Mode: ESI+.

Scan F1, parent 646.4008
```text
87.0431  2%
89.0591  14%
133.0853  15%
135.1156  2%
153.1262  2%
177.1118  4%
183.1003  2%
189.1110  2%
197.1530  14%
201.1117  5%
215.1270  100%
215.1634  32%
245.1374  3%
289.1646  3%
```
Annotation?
Ion C29H60NO14+, likely [M+NH4]+ of C29H56O14; structure open. Retention 6.7 min.
Peaks:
  89.0591: C4H9O2+
  197.1530: C12H21O2+
  201.1117: C10H17O4+
  215.1270: C11H19O4+
  215.1634: C12H23O3+
Structure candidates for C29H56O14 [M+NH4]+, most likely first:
  COC(=O)CCCCCCC(=O)OCCOCCOCCOCCOCCOCCOCCOCCOCCOCCO (in silico) 0.08
  O=C(O)CCCCCCCC(=O)OCCOCCOCCOCCOCCOCCOCCOCCOCCOCCO (in silico) 0.04
  none of these 0.88

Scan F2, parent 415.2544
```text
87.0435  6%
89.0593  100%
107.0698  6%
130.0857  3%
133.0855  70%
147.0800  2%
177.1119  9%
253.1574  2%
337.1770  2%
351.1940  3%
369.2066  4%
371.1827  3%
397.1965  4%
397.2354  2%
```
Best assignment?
Nonaethylene glycol, OCCOCCOCCOCCOCCOCCOCCOCCOCCO or a close isomer (C18H38O10, [M+H]+). Retention 7.4 min.
Peaks:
  87.0435: C4H7O2+
  89.0593: C4H9O2+
  107.0698: C4H11O3+
  177.1119: C8H17O4+
Structure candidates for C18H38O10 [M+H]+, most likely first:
  Nonaethylene glycol, OCCOCCOCCOCCOCCOCCOCCOCCOCCO 0.45
  none of these 0.55

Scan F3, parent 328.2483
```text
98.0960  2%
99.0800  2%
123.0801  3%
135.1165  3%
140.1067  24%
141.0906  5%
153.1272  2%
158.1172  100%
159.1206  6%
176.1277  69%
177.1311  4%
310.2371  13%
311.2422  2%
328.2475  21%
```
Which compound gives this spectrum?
Level 2: C18H33NO4 | [M+H]+ | CC(C)CC1NC(=O)CCCCCCCC(C)OC(=O)CC1O. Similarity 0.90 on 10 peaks. Retention 7.9 min.
Peaks:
  123.0801: C8H11O+
  135.1165: C10H15+
  140.1067: C8H14NO+
  158.1172: C8H16NO2+
  176.1277: C8H18NO3+
  310.2371: C18H32NO3+
  328.2475: precursor

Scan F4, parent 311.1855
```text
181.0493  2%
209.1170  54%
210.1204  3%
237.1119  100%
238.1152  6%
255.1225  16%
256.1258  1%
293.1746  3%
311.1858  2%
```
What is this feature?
Ion C17H27O5+, likely [M+H]+ of C17H26O5; structure open. Retention 8.1 min.
Peaks:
  209.1170: C12H17O3+
  237.1119: C13H17O4+
  255.1225: C13H19O5+
  311.1858: precursor

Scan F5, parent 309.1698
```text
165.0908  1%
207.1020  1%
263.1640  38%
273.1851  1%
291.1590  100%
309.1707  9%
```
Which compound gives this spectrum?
Ion C17H25O5+, likely [M+H]+ of C17H24O5; structure open. Retention 8.2 min.
Peaks:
  263.1640: C16H23O3+
  291.1590: C17H23O4+
  309.1707: precursor

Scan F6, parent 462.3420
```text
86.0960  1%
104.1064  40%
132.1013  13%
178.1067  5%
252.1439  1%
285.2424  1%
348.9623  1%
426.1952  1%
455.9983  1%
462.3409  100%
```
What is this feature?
The ion is C24H48NO7+. Retention 8.5 min.
Peaks:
  104.1064: C5H14NO+
  132.1013: C6H14NO2+
  178.1067: C7H16NO4+
  462.3409: precursor

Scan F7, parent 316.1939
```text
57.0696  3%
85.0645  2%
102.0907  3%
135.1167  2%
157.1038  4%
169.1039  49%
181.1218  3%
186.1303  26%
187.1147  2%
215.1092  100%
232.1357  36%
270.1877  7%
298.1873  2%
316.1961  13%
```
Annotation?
Ion C16H30NO3S+, likely [M+H]+ of C16H29NO3S; structure open. Retention 8.9 min.
Peaks:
  169.1039: C10H17S+
  186.1303: C10H20NS+
  215.1092: C11H19O2S+
  232.1357: C11H22NO2S+
  270.1877: C15H28NOS+
  316.1961: precursor

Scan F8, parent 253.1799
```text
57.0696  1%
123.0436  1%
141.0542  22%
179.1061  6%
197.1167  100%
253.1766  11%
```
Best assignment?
Ion C15H25O3+, likely [M+H]+ of C15H24O3; structure open. Retention 8.9 min.
Peaks:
  141.0542: C7H9O3+
  179.1061: C11H15O2+
  197.1167: C11H17O3+
  253.1766: precursor

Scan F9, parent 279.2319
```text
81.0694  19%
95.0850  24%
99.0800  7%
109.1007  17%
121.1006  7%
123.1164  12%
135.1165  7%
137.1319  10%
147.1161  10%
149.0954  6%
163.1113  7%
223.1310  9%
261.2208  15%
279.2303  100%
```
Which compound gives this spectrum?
The ion is C18H31O2+. Retention 9.0 min.
Peaks:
  81.0694: C6H9+
  95.0850: C7H11+
  99.0800: C6H11O+
  109.1007: C8H13+
  121.1006: C9H13+
  123.1164: C9H15+
  135.1165: C10H15+
  137.1319: C10H17+
  147.1161: C11H15+
  149.0954: C10H13O+
  163.1113: C11H15O+
  261.2208: C18H29O+
  279.2303: precursor

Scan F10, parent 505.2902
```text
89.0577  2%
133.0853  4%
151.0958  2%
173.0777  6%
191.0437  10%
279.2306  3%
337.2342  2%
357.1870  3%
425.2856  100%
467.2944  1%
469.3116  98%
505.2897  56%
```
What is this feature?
Unknown. Retention 9.0 min.

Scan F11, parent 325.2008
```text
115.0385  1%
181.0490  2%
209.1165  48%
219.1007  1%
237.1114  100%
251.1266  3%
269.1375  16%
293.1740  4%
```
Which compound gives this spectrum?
Tentative composition C18H29O5+. Retention 9.1 min.
Peaks:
  209.1165: C12H17O3+
  237.1114: C13H17O4+
  269.1375: C14H21O5+
  293.1740: C17H25O4+

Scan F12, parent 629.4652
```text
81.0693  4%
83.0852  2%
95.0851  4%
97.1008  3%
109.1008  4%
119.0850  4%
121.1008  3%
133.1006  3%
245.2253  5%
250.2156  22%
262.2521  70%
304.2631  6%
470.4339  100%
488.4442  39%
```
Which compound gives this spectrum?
Ion C34H66N2O6P+, likely [M+H]+ of C34H65N2O6P; structure open. Retention 10.3 min.
Peaks:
  245.2253: C18H29+
  250.2156: C16H28NO+
  262.2521: C18H32N+
  304.2631: C20H34NO+
  470.4339: C32H56NO+
  488.4442: C32H58NO2+

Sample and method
Source given for the study: environmental samples
MS platform: LTQ Orbitrap Elite
Site: Imperial Beach
Extract: PPL solid-phase extraction
Setting: surf zone
Latitude and longitude as deposited: 32.58 N, 117.13 W
Method: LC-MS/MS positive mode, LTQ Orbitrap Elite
Material: seawater or river water
Dataset: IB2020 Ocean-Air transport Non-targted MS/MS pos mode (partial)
